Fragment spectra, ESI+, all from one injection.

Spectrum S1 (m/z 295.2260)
- 57.070 (638) <C4H9+>
- 67.055 (341) <C5H7+>
- 69.070 (334) <C5H9+>
- 71.086 (472) <C5H11+>
- 81.070 (534) <C6H9+>
- 83.086 (322) <C6H11+>
- 93.070 (372) <C7H9+>
- 95.086 (443) <C7H11+>
- 97.101 (304) <C7H13+>
- 107.086 (337) <C8H11+>
- 109.101 (346) <C8H13+>
- 121.101 (357) <C9H13+>
- 133.101 (272)
- 135.117 (304) <C10H15+>
- 149.133 (259) <C11H17+>
- 219.211 (255) <C16H27+>
- 249.222 (269) <C17H29O+>
- 277.216 (999) <C18H29O2+>
What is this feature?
Composition C18H31O3+; not identified further. tR 246 s.

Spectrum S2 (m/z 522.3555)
- 60.081 (53) <C3H10N+>
- 86.097 (175) <C5H12N+>
- 89.060 (30)
- 104.107 (892) <C5H14NO+>
- 105.110 (40)
- 125.000 (63) <C2H6O4P+>
- 133.086 (18)
- 184.074 (999) <C5H15NO4P+>
- 185.077 (42)
- 258.110 (10)
- 339.290 (14)
- 504.346 (42) <C26H51NO6P+>
- 505.351 (12)
- 522.356 (116) <C26H53NO7P+ (precursor)>
Annotation?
Lipid: LPC 18:1 (C26H52NO7P, [M+H]+). The chain is known only by its carbons and double bonds. tR 251 s.

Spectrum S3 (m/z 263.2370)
- 67.055 (597) <C5H7+>
- 69.070 (199) <C5H9+>
- 81.070 (999) <C6H9+>
- 83.086 (198) <C6H11+>
- 87.044 (651)
- 93.070 (248) <C7H9+>
- 95.086 (946) <C7H11+>
- 107.086 (204) <C8H11+>
- 109.101 (634) <C8H13+>
- 119.086 (268) <C9H11+>
- 121.101 (221) <C9H13+>
- 123.117 (310) <C9H15+>
- 133.101 (277)
- 147.117 (213) <C11H15+>
- 161.133 (235) <C12H17+>
- 165.092 (308)
- 245.227 (608) <C18H29+>
- 263.237 (521) <C18H31O+ (precursor)>
Which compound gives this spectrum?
Composition C18H31O+; not identified further. Likely class: Fatty Acyls. tR 247 s.

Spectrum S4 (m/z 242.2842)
- 57.070 (422) <C4H9+>
- 58.074 (18)
- 69.070 (6)
- 71.086 (336) <C5H11+>
- 72.089 (16)
- 83.086 (6)
- 85.101 (201) <C6H13+>
- 86.105 (11)
- 99.117 (6)
- 242.284 (999) <C16H36N+ (precursor)>
What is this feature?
Composition C16H36N+; not identified further. Likely class: Organonitrogen compounds. tR 253 s.

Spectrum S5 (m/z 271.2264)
- 55.055 (165) <C4H7+>
- 57.034 (206) <C3H5O+>
- 57.070 (219) <C4H9+>
- 67.055 (233) <C5H7+>
- 69.070 (575) <C5H9+>
- 81.070 (622) <C6H9+>
- 83.086 (500) <C6H11+>
- 95.086 (999) <C7H11+>
- 97.101 (504) <C7H13+>
- 109.101 (639) <C8H13+>
- 111.117 (252) <C8H15+>
- 121.101 (263) <C9H13+>
- 123.117 (319) <C9H15+>
- 133.101 (209)
- 135.117 (280) <C10H15+>
- 217.196 (384) <C16H25+>
- 235.206 (243) <C16H27O+>
- 271.226 (348) <C16H31O3+ (precursor)>
Identity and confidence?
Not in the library, but it fragments like FA 18:2;O offset by -26.0157 = -C2H2. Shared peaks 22, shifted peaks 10. So [M+H]+ of C16H30O3. Suggests C2H2 fewer. The link is tentative. tR 248 s.

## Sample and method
Sample origin: Homo sapiens
Mass spectrometer: Q Exactive
Study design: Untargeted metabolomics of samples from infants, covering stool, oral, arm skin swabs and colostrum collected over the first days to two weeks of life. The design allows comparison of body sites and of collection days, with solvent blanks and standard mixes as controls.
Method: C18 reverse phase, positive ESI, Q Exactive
Material: feces
Extract: ethanol-water (9:1)
Time: day 7
Accession: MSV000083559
